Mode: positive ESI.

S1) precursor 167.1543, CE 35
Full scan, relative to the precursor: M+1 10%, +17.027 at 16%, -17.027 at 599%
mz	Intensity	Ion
167.1544	999	precursor
149.0965	10
143.9644	10
139.1230	25	C8H15N2+ (loss of C2H4)
125.9538	16
121.1013	18	C9H13+ (loss of CH6N2)
121.0843	16
107.0859	41	C8H11+ (loss of C2H8N2)
98.0968	12	C6H12N+ (loss of C4H7N)
What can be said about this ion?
Composition C10H19N2+; not identified further. Elutes at 361 s.

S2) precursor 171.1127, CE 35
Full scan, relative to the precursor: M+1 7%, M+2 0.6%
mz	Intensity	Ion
171.1128	999	precursor
154.0864	20
153.1023	7
126.0915	11
125.1075	549	C7H13N2+ (loss of CH2O2)
108.0811	12
100.1125	12
89.0715	57	C3H9N2O+ (loss of C5H6O)
83.0862	11
72.0451	40	C3H6NO+ (loss of C5H9NO)
Which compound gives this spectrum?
Likely formula C8H14N2O2 ([M+H]+, ion C8H15N2O2+). Class: Carboxylic acids and derivatives. Elutes at 364 s.

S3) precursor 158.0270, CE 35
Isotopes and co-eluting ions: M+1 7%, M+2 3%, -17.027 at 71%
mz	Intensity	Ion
141.0004	555	C6H5O2S+ (loss of NH3)
105.0451	351
102.0917	13
98.0969	36
95.0496	999	C6H7O+ (loss of HNOS)
81.0340	18	C5H5O+ (loss of CH3NOS)
77.0392	44	C6H5+ phenyl
72.0815	51
70.0658	15
53.0393	83	C4H5+ (loss of C2H3NO2S)
Best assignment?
Neutral formula C6H7NO2S ([M+H]+); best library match Benzenesulfonamide, SMILES N=S(=O)(O)c1ccccc1. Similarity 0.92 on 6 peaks. Elutes at 339 s.

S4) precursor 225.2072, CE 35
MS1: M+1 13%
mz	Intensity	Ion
225.2072	628	precursor
208.1808	603	C12H22N3+ (loss of NH3)
208.1700	104
180.1744	73
178.9977	74
165.1388	80	C10H17N2+ (loss of C2H8N2)
139.1230	180	C8H15N2+ (loss of C4H10N2)
113.1076	149	C6H13N2+ (loss of C6H12N2)
96.0813	999	C6H10N+ (loss of C6H15N3)
70.0659	188	C4H8N+ (loss of C8H17N3)
Annotation?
Likely formula C12H24N4 ([M+H]+, ion C12H25N4+). Elutes at 363 s.
Possible structures for C12H24N4 [M+H]+ (probability): CC1CC2NC(C)NC3NC(C)CC(N1)C23: 0.14; 5,12-dimethyl-1,4,8,11-tetrazacyclotetradeca-4,11-diene, CC1=NCCNCCC(C)=NCCNCC1: 0.10; CC1CC2NC(C)CC3NC(C)CC(N1)N32: 0.04; none of these: 0.72

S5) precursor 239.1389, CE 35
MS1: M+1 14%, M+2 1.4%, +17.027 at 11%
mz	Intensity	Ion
239.1389	999	precursor
221.1285	220	C12H17N2O2+ (loss of H2O)
212.1282	170	C11H18NO3+ (loss of HCN)
193.1337	850	C11H17N2O+ (loss of CH2O2)
176.1071	128	C11H14NO+ (loss of CH5NO2)
166.1227	83	C10H16NO+ (loss of C2H3NO2)
165.1387	137	C10H17N2+ (loss of C2H2O3)
164.1071	83	C10H14NO+ (loss of C2H5NO2)
148.1120	100	C10H14N+ (loss of C2H5NO3)
56.0503	151	C3H6N+ (loss of C9H13NO3)
Identity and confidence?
Composition C12H19N2O3+; not identified further. Class: Carboxylic acids and derivatives. Elutes at 356 s.

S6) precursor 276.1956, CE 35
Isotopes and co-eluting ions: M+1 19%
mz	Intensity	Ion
276.1957	362	precursor
259.1693	53	C17H23O2+ (loss of NH3)
234.1852	999	C15H24NO+ (loss of C2H2O)
233.1899	145	C16H25O+ (loss of HNCO)
220.1333	55	C13H18NO2+ (loss of C4H8)
217.1587	78	C15H21O+ (loss of C2H5NO)
203.1067	45	C13H15O2+ (loss of C4H11N)
177.1274	93	C12H17O+ (loss of C5H9NO)
161.0962	140	C11H13O+ (loss of C6H13NO)
57.0707	136	C4H9+
Identity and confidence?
Composition C17H26NO2+; not identified further. Elutes at 355 s.
Possible structures for C17H25NO2 [M+H]+ (probability): CC(C)(C)c1cc(C2CC(=O)N2)cc(C(C)(C)C)c1O (in silico): 0.10; 3-(3,5-ditert-butyl-2-hydroxyphenyl)prop-2-enamide, CC(C)(C)c1cc(C=CC(N)=O)c(O)c(C(C)(C)C)c1: 0.03; none of these: 0.87

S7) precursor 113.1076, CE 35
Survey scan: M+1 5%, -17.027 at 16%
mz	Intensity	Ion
113.1076	601	precursor
96.0813	587	C6H10N+ (loss of NH3)
75.9018	34
72.0815	59	C4H10N+ (loss of C2H3N)
70.0658	999	C4H8N+ (loss of C2H5N)
60.0744	26
58.0660	129	C3H8N+ (loss of C3H5N)
56.0504	32
Which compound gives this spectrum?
Likely formula C6H12N2 ([M+H]+, ion C6H13N2+). Elutes at 361 s.

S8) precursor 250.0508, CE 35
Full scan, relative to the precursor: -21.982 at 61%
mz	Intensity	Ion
250.0509	999	precursor
232.1311	73
226.8216	66
160.9669	438	C3H6KO3S+ (loss of C4H11NO)
108.9969	80
54.0381	71
53.0370	57
What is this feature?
Composition C7H17KNO4S+; not identified further. This ion alone may not settle the call. Elutes at 350 s.

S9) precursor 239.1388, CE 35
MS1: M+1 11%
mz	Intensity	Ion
239.1389	999	precursor
221.1284	231	C12H17N2O2+ (loss of H2O)
212.1280	137	C11H18NO3+ (loss of HCN)
193.1336	823	C11H17N2O+ (loss of CH2O2)
176.1069	126	C11H14NO+ (loss of CH5NO2)
166.1226	70	C10H16NO+ (loss of C2H3NO2)
165.1386	131	C10H17N2+ (loss of C2H2O3)
164.1070	69	C10H14NO+ (loss of C2H5NO2)
148.1121	95	C10H14N+ (loss of C2H5NO3)
56.0503	166	C3H6N+ (loss of C9H13NO3)
Best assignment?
Composition C12H19N2O3+; not identified further. Class: Carboxylic acids and derivatives. Elutes at 345 s.
Possible structures for C12H18N2O3 [M+H]+ (probability): O=C(O)C1C2CNCC(C2)C2CCCC(=O)N21: 0.04; 2-amino-6-(2-formyl-5-methylpyrrol-1-yl)hexanoic acid, Cc1ccc(C=O)n1CCCCC(N)C(=O)O (in silico): 0.04; O=C(O)C1CC2(CN1)CC1(CCCC1)NC2=O: 0.03; none of these: 0.89

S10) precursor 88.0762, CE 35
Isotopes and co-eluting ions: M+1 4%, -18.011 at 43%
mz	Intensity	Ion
88.0763	999	precursor
71.0693	29
71.0498	71	C4H7O+ (loss of NH3)
70.0659	713	C4H8N+ (loss of H2O)
58.0659	27
What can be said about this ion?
Composition C4H10NO+; not identified further. Elutes at 349 s.
Possible structures for C4H9NO [M+H]+ (probability): 3-methylazetidin-2-ol, CC1CNC1O: 0.07; 3-aminobut-3-en-2-ol, C=C(N)C(C)O: 0.07; 2-(1-Aziridinyl)ethanol, OCCN1CC1: 0.06; 2-aminobut-3-en-2-ol, C=CC(C)(N)O: 0.04; none of these: 0.76

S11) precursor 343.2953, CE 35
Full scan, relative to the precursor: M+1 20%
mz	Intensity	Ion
343.2950	26	precursor
240.2321	999	C15H30NO+ (loss of C4H9NO2)
217.2226	20
217.2099	50
183.1745	26
154.1225	27
109.1015	19
95.0860	31
71.0862	26
57.0707	34
Identity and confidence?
Composition C19H39N2O3+; not identified further. Class: Carboxylic acids and derivatives. Elutes at 350 s.

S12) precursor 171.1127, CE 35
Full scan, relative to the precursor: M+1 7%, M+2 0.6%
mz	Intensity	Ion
171.1127	999	precursor
154.0860	21
126.0916	10
125.1075	572	C7H13N2+ (loss of CH2O2)
114.0916	9
108.0811	11
100.1124	12
89.0715	56	C3H9N2O+ (loss of C5H6O)
83.0862	15
72.0451	44	C3H6NO+ (loss of C5H9NO)
Which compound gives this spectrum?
Likely formula C8H14N2O2 ([M+H]+, ion C8H15N2O2+). Class: Carboxylic acids and derivatives. Elutes at 340 s.

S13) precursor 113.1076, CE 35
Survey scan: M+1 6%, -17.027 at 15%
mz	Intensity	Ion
113.1076	712	precursor
96.0812	814	C6H10N+ (loss of NH3)
81.0579	37
79.0550	54
72.0814	93	C4H10N+ (loss of C2H3N)
70.0658	999	C4H8N+ (loss of C2H5N)
68.0503	40
67.0275	34
58.0660	160	C3H8N+ (loss of C3H5N)
56.0502	48	C3H6N+ (loss of C3H7N)
Best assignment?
Likely formula C6H12N2 ([M+H]+, ion C6H13N2+). Elutes at 349 s.

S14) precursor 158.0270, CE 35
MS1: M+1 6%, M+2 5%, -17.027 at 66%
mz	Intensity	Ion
158.0276	19	precursor
141.0005	582	C6H5O2S+ (loss of NH3)
112.0762	15
105.0452	300
98.0969	37
95.0497	999	C6H7O+ (loss of HNOS)
81.0341	19
77.0392	48	C6H5+ (loss of H3NO2S)
72.0815	63
53.0394	88	C4H5+ (loss of C2H3NO2S)
Identity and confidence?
Composition C6H8NO2S+; not identified further. Class: Benzene and substituted derivatives. Elutes at 354 s.

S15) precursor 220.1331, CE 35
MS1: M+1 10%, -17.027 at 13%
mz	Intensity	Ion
220.1331	52	precursor
203.1070	74	C13H15O2+ (loss of NH3)
175.1119	33
164.1072	44	C10H14NO+ (loss of C3H4O)
161.0961	999	C11H13O+ (loss of C2H5NO)
146.0724	17
133.1013	30
105.0702	21
62.0457	10
57.0707	13
Identity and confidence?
Composition C13H18NO2+; not identified further. Elutes at 358 s.

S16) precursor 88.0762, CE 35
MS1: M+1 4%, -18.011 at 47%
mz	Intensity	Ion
88.0763	999	precursor
71.0692	30
71.0498	105	C4H7O+ (loss of NH3)
70.0658	760	C4H8N+ (loss of H2O)
53.0395	27
Best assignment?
Composition C4H10NO+; not identified further. Elutes at 361 s.
Possible structures for C4H9NO [M+H]+ (probability): 3-methylazetidin-2-ol, CC1CNC1O: 0.07; 3-aminobut-3-en-2-ol, C=C(N)C(C)O: 0.07; 2-(1-Aziridinyl)ethanol, OCCN1CC1: 0.06; 2-aminobut-3-en-2-ol, C=CC(C)(N)O: 0.04; none of these: 0.76

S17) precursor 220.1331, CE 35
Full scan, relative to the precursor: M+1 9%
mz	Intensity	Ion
220.1332	34	precursor
214.2701	115
203.1066	95	C13H15O2+ (loss of NH3)
175.1120	29
164.1070	65	C10H14NO+ (loss of C3H4O)
161.0961	999	C11H13O+ (loss of C2H5NO)
146.0729	28
133.1013	27
121.0651	13
105.0704	16
What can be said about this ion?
Composition C13H18NO2+; not identified further. Elutes at 346 s.

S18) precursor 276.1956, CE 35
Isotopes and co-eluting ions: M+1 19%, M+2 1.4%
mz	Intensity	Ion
276.1956	421	precursor
259.1691	57	C17H23O2+ (loss of NH3)
234.1850	999	C15H24NO+ (loss of C2H2O)
233.1899	129	C16H25O+ (loss of HNCO)
220.1331	67	C13H18NO2+ (loss of C4H8)
217.1587	73	C15H21O+ (loss of C2H5NO)
203.1066	46	C13H15O2+ (loss of C4H11N)
177.1273	115	C12H17O+ (loss of C5H9NO)
161.0961	156	C11H13O+ (loss of C6H13NO)
57.0706	128	C4H9+
Annotation?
Composition C17H26NO2+; not identified further. Elutes at 343 s.
Possible structures for C17H25NO2 [M+H]+ (probability): CC(C)(C)c1cc(C2CC(=O)N2)cc(C(C)(C)C)c1O (in silico): 0.10; 3-(3,5-ditert-butyl-2-hydroxyphenyl)prop-2-enamide, CC(C)(C)c1cc(C=CC(N)=O)c(O)c(C(C)(C)C)c1: 0.03; none of these: 0.87

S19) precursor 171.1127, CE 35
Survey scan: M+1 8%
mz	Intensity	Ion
171.1128	999	precursor
154.0864	22	C8H12NO2+ (loss of NH3)
142.0865	10
126.0915	10
125.1075	529	C7H13N2+ (loss of CH2O2)
108.0812	14
100.1126	14
89.0715	52	C3H9N2O+ (loss of C5H6O)
83.0861	10
72.0451	41	C3H6NO+ (loss of C5H9NO)
Identity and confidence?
Likely formula C8H14N2O2 ([M+H]+, ion C8H15N2O2+). Class: Carboxylic acids and derivatives. Elutes at 352 s.

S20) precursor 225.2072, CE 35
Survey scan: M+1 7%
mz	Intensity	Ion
225.2072	657	precursor
208.1806	593	C12H22N3+ (loss of NH3)
208.1697	101
178.9970	75
160.9873	66
139.1230	190	C8H15N2+ (loss of C4H10N2)
137.9708	97
113.1077	93	C6H13N2+ (loss of C6H12N2)
96.0813	999	C6H10N+ (loss of C6H15N3)
70.0658	206	C4H8N+ (loss of C8H17N3)
What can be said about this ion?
Likely formula C12H24N4 ([M+H]+, ion C12H25N4+). Elutes at 339 s.
Possible structures for C12H24N4 [M+H]+ (probability): CC1CC2NC(C)NC3NC(C)CC(N1)C23: 0.14; 5,12-dimethyl-1,4,8,11-tetrazacyclotetradeca-4,11-diene, CC1=NCCNCCC(C)=NCCNCC1: 0.10; CC1CC2NC(C)CC3NC(C)CC(N1)N32: 0.04; none of these: 0.72

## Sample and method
Acquired on: Q Exactive
Run type: blank
Method: HILIC positive mode DDA
Data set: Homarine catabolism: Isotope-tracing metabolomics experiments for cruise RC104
